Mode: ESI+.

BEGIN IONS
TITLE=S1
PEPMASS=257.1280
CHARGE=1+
239.1177 100 C15H15N2O+
257.1285 59 C15H17N2O2+ precursor
211.1236 30 C14H15N2+
143.0814 16 C6H11N2O2+
133.0762 12 C8H9N2+
239.0832 11
197.1075 8 C13H13N2+
211.1447 7
105.0700 6 C8H9+
179.0811 5 C9H11N2O2+
80.9482 5
157.0759 4 C10H9N2+
196.0984 4
91.0547 3
211.0880 3
201.0663 3
168.0809 3
72.0817 3
127.0859 2
69.0704 2
170.0971 2
END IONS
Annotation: The ion is C15H17N2O2+. tR 3.0 min.

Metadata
Species: Bacillus subtilis
Treatment: asulam
Data set: ChemProp2-Xenobiotic Metabolism
MassIVE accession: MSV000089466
